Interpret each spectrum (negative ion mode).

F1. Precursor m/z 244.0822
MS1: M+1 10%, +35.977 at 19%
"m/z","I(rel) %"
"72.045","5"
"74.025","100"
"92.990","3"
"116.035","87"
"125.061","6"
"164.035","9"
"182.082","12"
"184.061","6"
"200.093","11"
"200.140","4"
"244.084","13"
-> C10H14NO6-; most likely C10H15NO6 as [M-H]-. No structure assigned. Class: Carboxylic acids and derivatives. Observed at 112 s. Collision energy 30.
Peaks: 72.045 C3H6NO- | 74.025 C2H4NO2- | 116.035 C4H6NO3- | 125.061 C7H9O2- | 164.035 C8H6NO3- loss of C2H8O3 | 182.082 C9H12NO3- loss of CH2O3 | 184.061 C8H10NO4- loss of C2H4O2 | 200.093 C9H14NO4- loss of CO2 | 244.084 C10H14NO6- precursor

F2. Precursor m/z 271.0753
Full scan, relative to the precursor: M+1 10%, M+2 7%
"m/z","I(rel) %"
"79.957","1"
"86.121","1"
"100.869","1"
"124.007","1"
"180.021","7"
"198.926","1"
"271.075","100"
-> C11H15N2O4S-; most likely C11H16N2O4S as [M-H]-. No structure assigned. Class: Carboxylic acids and derivatives. Observed at 112 s. Collision energy 30.
Chance of each structure for C11H16N2O4S [M-H]-: NC(Cc1ccccc1)C(=O)NCCS(=O)(=O)O (in silico), p=23% | none of these, p=77%
Peaks: 124.007 C2H6NO3S- | 271.075 C11H15N2O4S- precursor

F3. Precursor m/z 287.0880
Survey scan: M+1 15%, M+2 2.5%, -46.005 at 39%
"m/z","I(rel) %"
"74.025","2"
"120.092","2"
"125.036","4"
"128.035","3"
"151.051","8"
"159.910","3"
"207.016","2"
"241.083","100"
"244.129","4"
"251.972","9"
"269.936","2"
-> The ion is C11H15N2O7-. Class: Pyrimidine nucleosides. Observed at 112 s. Collision energy 30.
Peaks: 125.036 C5H5N2O2- | 151.051 C7H7N2O2- | 241.083 C10H13N2O5- loss of CH2O2

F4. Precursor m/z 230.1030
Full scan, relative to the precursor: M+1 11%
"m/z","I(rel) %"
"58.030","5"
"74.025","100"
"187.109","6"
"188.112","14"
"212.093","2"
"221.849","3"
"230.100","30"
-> C10H16NO5-; most likely C10H17NO5 as [M-H]-. No structure assigned. Class: Carboxylic acids and derivatives. Observed at 112 s. Collision energy 30.
Peaks: 58.030 C2H4NO- | 74.025 C2H4NO2-

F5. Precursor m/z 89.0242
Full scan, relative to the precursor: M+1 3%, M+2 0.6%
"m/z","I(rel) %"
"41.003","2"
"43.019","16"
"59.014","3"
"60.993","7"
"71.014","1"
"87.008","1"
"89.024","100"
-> The ion is C3H5O3-. Observed at 112 s. Collision energy 30.
Peaks: 41.003 C2HO- loss of CH4O2 | 43.019 C2H3O- loss of CH2O2 | 59.014 C2H3O2- loss of CH2O | 60.993 CHO3- loss of C2H4 | 71.014 C3H3O2- loss of H2O | 89.024 C3H5O3- precursor

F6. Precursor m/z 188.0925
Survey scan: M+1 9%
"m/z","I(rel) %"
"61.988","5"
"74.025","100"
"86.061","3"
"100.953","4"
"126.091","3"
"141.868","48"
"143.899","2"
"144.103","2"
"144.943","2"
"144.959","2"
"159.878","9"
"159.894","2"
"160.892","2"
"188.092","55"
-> C8H14NO4-; most likely C8H15NO4 as [M-H]-. No structure assigned. Class: Carboxylic acids and derivatives. Observed at 113 s. Collision energy 30.
Chance of each structure for C8H15NO4 [M-H]-: 5-hydroxyhexanoylglycine, CC(O)CCCC(=O)NCC(=O)O, p=21% | 2-(6-hydroxyhexanoylamino)acetic acid, O=C(O)CNC(=O)CCCCCO (in silico), p=11% | 4-hydroxyhexanoylglycine, CCC(O)CCC(=O)NCC(=O)O, p=5% | none of these, p=63%
Peaks: 74.025 C2H4NO2- | 188.092 C8H14NO4- precursor

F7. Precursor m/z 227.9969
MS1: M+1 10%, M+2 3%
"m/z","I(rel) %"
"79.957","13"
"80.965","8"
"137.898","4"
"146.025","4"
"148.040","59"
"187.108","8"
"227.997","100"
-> C8H6NO5S-; most likely C8H7NO5S as [M-H]-. No structure assigned. Observed at 113 s. Collision energy 30.
Chance of each structure for C8H7NO5S [M-H]-: (2-oxo-1,3-dihydroindol-5-yl) hydrogen sulfate, O=C1Cc2cc(OS(=O)(=O)O)ccc2N1, p=24% | (5-hydroxy-1H-indol-6-yl) hydrogen sulfate, O=S(=O)(O)Oc1cc2[nH]ccc2cc1O, p=6% | 5,6-dihydroxyindole-1-sulfonic acid, O=S(=O)(O)n1ccc2cc(O)c(O)cc21, p=5% | none of these, p=65%
Peaks: 80.965 HO3S- | 148.040 C8H6NO2- loss of SO3 | 227.997 C8H6NO5S- precursor

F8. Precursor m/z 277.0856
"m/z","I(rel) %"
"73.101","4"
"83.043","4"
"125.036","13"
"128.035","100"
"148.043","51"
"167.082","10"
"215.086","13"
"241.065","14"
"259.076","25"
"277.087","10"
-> gamma-Glutamylmethionine, C10H18N2O5S, [M-H]-, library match (level 2). SMILES OC(=O)C(N)CCC(O)=NC(CCSC)C(=O)O. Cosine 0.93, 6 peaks. Observed at 113 s. Collision energy 30.
Peaks: 128.035 C5H6NO3- | 148.043 C5H10NO2S- | 167.082 C8H11N2O2- | 215.086 C9H15N2O2S- loss of CH2O3 | 241.065 C10H13N2O3S- loss of 2 H2O | 259.076 C10H15N2O4S- loss of H2O | 277.087 C10H17N2O5S- precursor

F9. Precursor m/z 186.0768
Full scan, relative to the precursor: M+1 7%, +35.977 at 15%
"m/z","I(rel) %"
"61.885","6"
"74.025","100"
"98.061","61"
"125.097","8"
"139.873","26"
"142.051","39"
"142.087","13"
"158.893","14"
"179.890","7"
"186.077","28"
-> C8H12NO4-; most likely C8H13NO4 as [M-H]-. No structure assigned. Class: Carboxylic acids and derivatives. Observed at 113 s. Collision energy 30.
Chance of each structure for C8H13NO4 [M-H]-: CC(O)CC=CC(=O)NCC(=O)O (in silico), p=15% | none of these, p=85%
Peaks: 74.025 C2H4NO2- | 98.061 C5H8NO- loss of C3H4O3 | 142.051 C6H8NO3- loss of C2H4O | 142.087 C7H12NO2- loss of CO2 | 186.077 C8H12NO4- precursor

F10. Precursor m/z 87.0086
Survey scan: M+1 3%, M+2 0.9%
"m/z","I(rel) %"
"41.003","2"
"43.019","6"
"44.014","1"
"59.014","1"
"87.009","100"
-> The ion is C3H3O3-. Observed at 113 s. Collision energy 30.
Peaks: 41.003 C2HO- loss of CH2O2 | 43.019 C2H3O- loss of CO2 | 59.014 C2H3O2- loss of CO | 87.009 C3H3O3- precursor

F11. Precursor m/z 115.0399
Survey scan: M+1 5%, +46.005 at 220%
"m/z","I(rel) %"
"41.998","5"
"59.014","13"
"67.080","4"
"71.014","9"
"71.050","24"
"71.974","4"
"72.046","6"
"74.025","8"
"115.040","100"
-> The ion is C5H7O3-. Class: Fatty Acyls. Possibly formed in the source. Observed at 113 s. Collision energy 30.
Peaks: 59.014 C2H3O2- loss of C3H4O | 71.014 C3H3O2- loss of C2H4O | 71.050 C4H7O- loss of CO2 | 115.040 C5H7O3- precursor

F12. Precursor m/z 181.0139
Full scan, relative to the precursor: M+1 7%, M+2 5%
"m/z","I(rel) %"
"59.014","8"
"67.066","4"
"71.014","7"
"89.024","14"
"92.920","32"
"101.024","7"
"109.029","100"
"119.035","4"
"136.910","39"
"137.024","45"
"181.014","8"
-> C8H5O5-; most likely C8H6O5 as [M-H]-. No structure assigned. Observed at 113 s. Collision energy 30.
Peaks: 109.029 C6H5O2- loss of C2O3 | 137.024 C7H5O3- loss of CO2 | 181.014 C8H5O5- precursor

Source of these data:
Organism: Mus musculus
MS platform: Thermo Orbitrap Exploris 120
Extract: 80% methanol-water
Time: 8 weeks
Strain: C57BL/6J
Material: ileal contents
Dose: 0 mg/kg
Treatment: saline control (gavage)
Dataset: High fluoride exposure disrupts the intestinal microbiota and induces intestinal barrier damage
